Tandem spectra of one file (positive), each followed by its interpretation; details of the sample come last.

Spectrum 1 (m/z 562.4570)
70.066|3% "C4H8N+", 72.081|4% "C4H10N+", 112.076|13% "C6H10NO+"
114.092|7% "C6H12NO+", 117.021|3%, 163.920|3%
203.152|4%, 396.326|6%, 414.337|15% "C27H44NO2+"
431.336|7%, 432.347|55% "C27H46NO3+", 433.351|6%
526.440|7%, 544.451|10%, 562.457|100% "C33H60N3O4+ precursor"
-> [M+H]+ of C33H59N3O4: N-acetyl-spermidine-CDCA, CC(=O)NCCCCNCCCNC(=O)CCC(C)C1CCC2C3C(O)CC4CC(O)CCC4(C)C3CCC12C, or an isomer much like it. Likely class: Steroids and steroid derivatives. Retention 245 s.
Ranked candidates for C33H59N3O4 [M+H]+: CC(=O)NCCCCNCCCNC(=O)CCC(C)C1CCC2C3CCC4CC(O)CCC4(C)C3CC(O)C12C (18%); CC(=O)NCCCCNCCCNC(=O)CCC(C)C1CCC2C3CC(O)C4CC(O)CCC4(C)C3CCC12C (15%); N-acetyl-spermidine-CDCA, CC(=O)NCCCCNCCCNC(=O)CCC(C)C1CCC2C3C(O)CC4CC(O)CCC4(C)C3CCC12C (11%); something else (56%)

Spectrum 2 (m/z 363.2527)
81.071|9% "C6H9+", 95.086|11%, 105.070|10% "C8H9+"
107.086|10% "C8H11+", 121.101|13% "C9H13+", 131.085|9% "C10H11+"
133.101|15% "C10H13+", 145.101|10% "C11H13+", 147.117|13% "C11H15+"
159.117|37% "C12H15+", 161.132|12% "C12H17+", 173.133|11% "C13H17+"
253.195|40% "C19H25+", 271.206|17% "C19H27O+ (loss of C3H8O3)", 281.226|11% "C21H29+ (loss of CH6O4)"
327.231|51% "C22H31O2+ (loss of 2 H2O)", 345.243|100% "C22H33O3+ (loss of H2O)", 346.245|12%
-> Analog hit: Varanic acid | CC(CCC(O)C(C)C(=O)O)C1CCC2C3C(O)CC4CC(O)CCC4(C)C3CC(O)C12C | [M+H-2H2O]+ | delta -68.0626 | -C5H8. That gives C22H35O4+. The link is tentative. Retention 275 s.

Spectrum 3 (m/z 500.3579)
75.027|8%, 84.082|11%, 93.070|6% "C7H9+"
109.076|11%, 113.096|8% "C7H13O+", 126.102|9%
143.085|8% "C11H11+", 145.101|11% "C11H13+", 147.115|7%
159.117|11% "C12H15+", 253.195|18% "C19H25+", 284.051|7%
365.285|10% "C26H37O+", 411.290|99% "C27H39O3+ (loss of H11NO4)", 412.294|13%
429.300|100% "C27H41O4+ (loss of H9NO3)", 430.297|13% "C26H40NO4+ (loss of CH10O3)", 447.311|16% "C27H43O5+ (loss of 2 H2O + NH3)"
-> C27H50NO7+; most likely C27H46O7 as [M+NH4]+. No structure assigned. Likely class: Steroids and steroid derivatives. Retention 247 s.

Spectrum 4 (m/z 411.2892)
81.070|34% "C6H9+", 95.086|27% "C7H11+", 105.070|12% "C8H9+"
107.086|18% "C8H11+", 109.101|16% "C8H13+", 113.096|13%
131.086|12% "C10H11+", 145.101|13% "C11H13+", 157.101|55% "C12H13+"
159.117|33% "C12H15+", 173.132|12% "C13H17+", 185.132|13% "C14H17+"
197.132|17% "C15H17+", 211.148|16% "C16H19+", 225.162|18%
253.195|13% "C19H25+", 393.279|22% "C27H37O2+ (loss of H2O)", 411.289|100% "C27H39O3+ precursor"
-> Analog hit: Iloprost | CC#CCC(C)C(O)C=CC1C(O)CC2CC(=CCCCC(=O)O)CC21 | [M+H-H2O]+ | delta +68.0626 | +C5H8. That gives C27H39O3+. The link is tentative. Retention 239 s.

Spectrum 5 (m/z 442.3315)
69.071|3% "C5H9+", 81.070|3% "C6H9+", 83.086|3% "C6H11+"
95.086|5% "C7H11+", 107.086|3% "C8H11+", 109.102|4% "C8H13+"
119.086|3% "C9H11+", 143.086|2% "C11H11+", 149.096|4% "C10H13O+"
159.117|3% "C12H15+", 161.132|2% "C12H17+", 171.117|4% "C13H15+"
173.133|3% "C13H17+", 189.126|2%, 294.244|5% "C18H32NO2+"
425.262|4%, 442.331|100% "C28H44NO3+ precursor"
-> The ion is C28H44NO3+. Retention 280 s.

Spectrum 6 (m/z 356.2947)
81.071|67% "C6H9+", 93.070|36% "C7H9+", 95.086|67% "C7H11+"
105.070|39% "C8H9+", 107.086|63% "C8H11+", 109.102|37% "C8H13+"
119.086|44% "C9H11+", 121.102|54% "C9H13+", 133.101|43% "C10H13+"
135.117|59% "C10H15+", 145.101|39% "C11H13+", 147.117|63% "C11H15+"
149.133|35% "C11H17+", 159.117|62% "C12H15+", 161.132|100% "C12H17+"
173.133|36% "C13H17+", 175.148|32% "C13H19+", 215.178|37%
-> C24H38NO+; most likely C24H41NO3 as [M+H-2H2O]+. No structure assigned. Likely class: Steroids and steroid derivatives. Retention 279 s.
Ranked candidates: CC(CCC(N)=O)C1CCC2C3CC(O)C4CC(O)CCC4(C)C3CCC12C as [M+H-2H2O]+ (in silico) (8%); CC(CCC(N)=O)C1CCC2C3C(O)CC4CC(O)CCC4(C)C3CCC12C as [M+H-2H2O]+ (4%); CC(CCC(N)=O)C1CCC2C3CC=C4CC(O)CCC4(C)C3CCC12C as [M+H-H2O]+ (3%); something else (85%)

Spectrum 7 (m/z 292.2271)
55.055|5% "C4H7+", 81.071|4% "C6H9+", 83.086|5% "C6H11+"
94.066|8% "C6H8N+", 95.086|6% "C7H11+", 108.081|30% "C7H10N+"
126.091|8% "C7H12NO+", 150.091|12% "C9H12NO+", 150.128|71% "C10H16N+"
166.086|7% "C9H12NO2+", 168.102|100% "C9H14NO2+", 185.132|5%
237.163|7%, 274.218|5% "C18H28NO+ (loss of H2O)", 275.176|7%
289.097|6%, 290.099|8%, 292.227|92% "C18H30NO2+ precursor"
-> The ion is C18H30NO2+. Retention 270 s.

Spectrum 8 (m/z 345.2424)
81.070|8% "C6H9+", 95.086|11% "C7H11+", 105.070|10% "C8H9+"
107.086|11% "C8H11+", 121.101|14% "C9H13+", 133.101|14% "C10H13+"
135.117|9% "C10H15+", 145.101|9% "C11H13+", 147.117|13% "C11H15+"
159.117|26% "C12H15+", 161.133|9% "C12H17+", 173.133|8% "C13H17+"
253.195|29%, 271.206|19%, 299.237|9%
309.221|8% "C22H29O+ (loss of 2 H2O)", 327.232|32% "C22H31O2+ (loss of H2O)", 345.242|100% "C22H33O3+ precursor"
-> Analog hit: 9-acetyl-17-hydroxy-10,14-dimethyl-20-oxahexacyclo[11.9.0.0<2,10>.0<4,9>.0<14, 19>.0<19,21>]docosane | CC(=O)C12CCCCC1CC1C3CC4OC45CC(O)CCC5(C)C3CCC12C | [M+H]+ | delta -42.0470 | -C3H6. Likely C22H32O3, observed as [M+H]+. The link is tentative. Possibly an in-source product of scan 2. Retention 274 s.

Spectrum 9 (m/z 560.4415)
70.066|3% "C4H8N+", 72.081|2% "C4H10N+", 81.071|2% "C6H9+"
84.045|3% "C4H6NO+", 84.081|2% "C5H10N+", 98.973|2%
100.076|6% "C5H10NO+", 112.076|22% "C6H10NO+", 114.091|5% "C6H12NO+"
126.092|3% "C7H12NO+", 279.888|2%, 332.006|2%
412.319|5% "C22H42N3O4+", 430.331|39% "C27H44NO3+", 431.335|5%
542.431|6% "C33H56N3O3+ (loss of H2O)", 560.442|100% "C33H58N3O4+ precursor"
-> C33H58N3O4+; most likely C33H57N3O4 as [M+H]+. No structure assigned. Retention 246 s.
Ranked candidates for C33H57N3O4 [M+H]+: CC(=O)NCCCCNCCCNC(=O)CC=C(C)C1CCC2C3C(O)CC4CC(O)CCC4(C)C3CCC12C (in silico) (17%); something else (83%)

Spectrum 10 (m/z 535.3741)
84.081|100% "C5H10N+", 95.086|20% "C7H11+", 107.086|8% "C8H11+"
109.101|10% "C8H13+", 129.102|21% "C6H13N2O+", 130.087|8% "C6H12NO2+"
147.115|10%, 159.117|10% "C12H15+", 197.133|9% "C15H17+"
223.148|8% "C17H19+", 269.190|9% "C19H25O+", 307.240|20%
325.252|11% "C23H33O+", 335.235|11%, 353.247|11%
499.354|12% "C30H47N2O4+ (loss of 2 H2O)", 517.365|15% "C30H49N2O5+ (loss of H2O)", 535.378|97% "C30H51N2O6+ precursor"
-> C30H51N2O6+; most likely C30H50N2O6 as [M+H]+. No structure assigned. Retention 221 s.
Ranked candidates for C30H50N2O6 [M+H]+: CC(C=CC(=O)NC(CCCCN)C(=O)O)C1CCC2C3C(O)C(O)C4CC(O)CCC4(C)C3CCC12C (in silico) (10%); CC(=CCC(=O)NC(CCCCN)C(=O)O)C1CCC2C3C(O)CC4CC(O)CCC4(C)C3CC(O)C12C (in silico) (3%); something else (87%)

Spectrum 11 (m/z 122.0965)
56.966|3%, 67.055|1% "C5H7+ (loss of C3H5N)", 72.938|4%
79.018|6%, 79.055|5% "C6H7+ (loss of C2H5N)", 81.070|5% "C6H9+ (loss of C2H3N)"
88.024|6%, 90.948|1%, 93.070|3% "C7H9+ (loss of CH3N)"
95.049|1%, 95.086|1% "C7H11+ (loss of HCN)", 97.008|3%
100.025|2%, 105.070|2% "C8H9+ (loss of NH3)", 107.073|12% "C7H9N+•"
116.967|1%, 118.035|1%, 122.097|100% "C8H12N+ precursor"
-> The ion is C8H12N+. Retention 244 s.

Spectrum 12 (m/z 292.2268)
55.055|1% "C4H7+", 56.966|2%, 81.070|1% "C6H9+"
83.086|1% "C6H11+", 93.070|1% "C7H9+", 95.086|1% "C7H11+"
107.086|2% "C8H11+", 108.081|6% "C7H10N+", 126.091|2% "C7H12NO+"
133.102|1% "C10H13+", 149.096|1% "C10H13O+", 150.091|3% "C9H12NO+"
151.112|2% "C10H15O+", 168.102|22% "C9H14NO2+", 246.221|1% "C17H28N+ (loss of CH2O2)"
260.139|1%, 274.216|16% "C18H28NO+ (loss of H2O)", 292.227|100% "C18H30NO2+ precursor"
-> The ion is C18H30NO2+. Retention 239 s.

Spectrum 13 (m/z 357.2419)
81.070|12% "C6H9+", 95.086|16% "C7H11+", 105.070|15% "C8H9+"
107.086|14% "C8H11+", 119.086|9% "C9H11+", 121.101|15% "C9H13+"
135.117|11% "C10H15+", 145.101|11% "C11H13+", 147.117|11% "C11H15+"
157.101|10% "C12H13+", 159.117|13% "C12H15+", 171.117|10% "C13H15+"
211.148|9% "C16H19+", 279.174|9% "C20H23O+ (loss of C3H10O2)", 321.220|26%
339.232|56% "C23H31O2+ (loss of H2O)", 340.234|10%, 357.242|100% "C23H33O3+ precursor"
-> The ion is C23H33O3+. Retention 254 s.

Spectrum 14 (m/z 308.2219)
81.070|6% "C6H9+", 95.086|4% "C7H11+", 206.154|9% "C13H20NO+"
262.216|10% "C17H28NO+ (loss of CH2O2)", 290.212|100% "C18H28NO2+ (loss of H2O)", 291.214|11%
308.222|83% "C18H30NO3+ precursor"
-> C18H30NO3+; most likely C18H29NO3 as [M+H]+. No structure assigned. Retention 297 s.
Ranked candidates for C18H29NO3 [M+H]+: 1-hydroxy-12-(5-hydroxy-6-methylpyridin-2-yl)dodecan-6-one, Cc1nc(CCCCCCC(=O)CCCCCO)ccc1O (6%); 12-(4-hydroxyanilino)dodecanoic acid, O=C(O)CCCCCCCCCCCNc1ccc(O)cc1 (4%); O=C(O)CC1(CN2CC3(CCCCC3)CC2=O)CCCCC1 (3%); something else (87%)

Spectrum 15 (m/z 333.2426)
81.070|18% "C6H9+", 85.065|89% "C5H9O+", 95.086|23% "C7H11+"
107.086|28% "C8H11+", 121.102|26% "C9H13+", 131.085|16% "C10H11+"
133.102|21% "C10H13+", 135.117|22% "C10H15+", 147.117|23% "C11H15+"
157.101|16% "C12H13+", 159.117|19% "C12H15+", 173.133|16% "C13H17+"
215.143|33% "C15H19O+", 223.149|26%, 279.210|33%
297.222|52% "C21H29O+ (loss of 2 H2O)", 315.233|30% "C21H31O2+ (loss of H2O)", 333.243|100% "C21H33O3+ precursor"
-> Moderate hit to Alfaxalone, CC(=O)C1CCC2C3CCC4CC(O)CCC4(C)C3C(=O)CC12C; C21H32O3 as [M+H]+. The formula is firmer than the structure. Retention 293 s.

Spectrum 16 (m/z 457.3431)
109.077|6% "C6H9N2+", 123.092|5% "C7H11N2+", 439.332|100% "C28H43N2O2+ (loss of H2O)"
440.335|14%, 457.342|98% "C28H45N2O3+ precursor"
-> C28H45N2O3+; most likely C28H44N2O3 as [M+H]+. No structure assigned. Retention 303 s.

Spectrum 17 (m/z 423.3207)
84.081|12% "C5H10N+", 86.097|2% "C5H12N+", 95.086|1% "C7H11+"
130.086|3% "C6H12NO2+", 138.128|1% "C9H16N+", 149.096|2% "C10H13O+"
150.128|1% "C10H16N+", 204.175|2% "C14H22N+", 206.190|1% "C14H24N+"
276.231|4%, 290.212|1% "C18H28NO2+", 294.242|16% "C18H32NO2+"
360.289|13% "C23H38NO2+ (loss of CH5NO2)", 361.293|2%, 378.300|17% "C23H40NO3+ (loss of CH3NO)"
379.304|2%, 405.312|4% "C24H41N2O3+ (loss of H2O)", 423.322|100% "C24H43N2O4+ precursor"
-> C24H43N2O4+; most likely C24H42N2O4 as [M+H]+. No structure assigned. Retention 314 s.

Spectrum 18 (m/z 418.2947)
95.086|18% "C7H11+", 107.086|28% "C8H11+", 109.101|15% "C8H13+"
119.086|18% "C9H11+", 133.102|21% "C10H13+", 145.101|18% "C11H13+"
147.117|16% "C11H15+", 159.117|21% "C12H15+", 197.133|18% "C15H17+"
277.181|24% "C17H25O3+", 307.242|64% "C23H31+", 325.253|90% "C23H33O+ (loss of C2H7NO3)"
335.237|38% "C24H31O+ (loss of CH9NO3)", 353.248|88% "C24H33O2+ (loss of CH7NO2)", 371.258|100% "C24H35O3+ (loss of CH5NO)"
383.257|17%, 389.269|27% "C24H37O4+ (loss of CH3N)", 418.296|27% "C25H40NO4+ precursor"
-> Precursor ion composition C25H40NO4+; no structure assigned. Retention 235 s.

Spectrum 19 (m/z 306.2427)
108.081|5% "C7H10N+", 164.143|10% "C11H18N+", 180.102|11% "C10H14NO2+"
181.106|5%, 204.175|11% "C14H22N+", 250.180|100% "C15H24NO2+ (loss of C4H8)"
251.184|8%, 306.243|46% "C19H32NO2+ precursor"
-> The ion is C19H32NO2+. Retention 268 s.

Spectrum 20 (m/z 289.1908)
55.055|6% "C4H7+", 81.070|10% "C6H9+", 83.086|8% "C6H11+"
95.086|8% "C7H11+", 97.066|7% "C6H9O+", 107.086|6% "C8H11+"
119.085|7% "C9H11+", 122.097|100% "C8H12N+", 126.091|12% "C7H12NO+"
133.101|6% "C10H13+", 147.117|7% "C11H15+", 161.133|5% "C12H17+"
164.107|20% "C10H14NO+", 173.132|6% "C13H17+", 247.180|95% "C15H23N2O+ (loss of C2H2O)"
248.185|6%, 253.195|6%, 271.206|11%
-> The ion is C17H25N2O2+. Retention 247 s.

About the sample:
Organism or sample type: Rattus norvegicus
Instrument: Q Exactive
Study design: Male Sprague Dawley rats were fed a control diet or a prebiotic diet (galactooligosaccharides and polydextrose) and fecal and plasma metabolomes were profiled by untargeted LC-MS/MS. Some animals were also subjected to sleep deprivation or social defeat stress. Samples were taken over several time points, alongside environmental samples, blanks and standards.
Time: time point 3
Sleep: ad libitum
Latitude and longitude as deposited: 42.06 N, 87.67 W
Material: feces
Extract: methanol-water methanol-water (1:1)
Strain: Sprague Dawley
Treatment: prebiotic diet (GOS and polydextrose)
Method: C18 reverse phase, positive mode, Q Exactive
Data set: ONR Primary - Stool and Plasma
Repository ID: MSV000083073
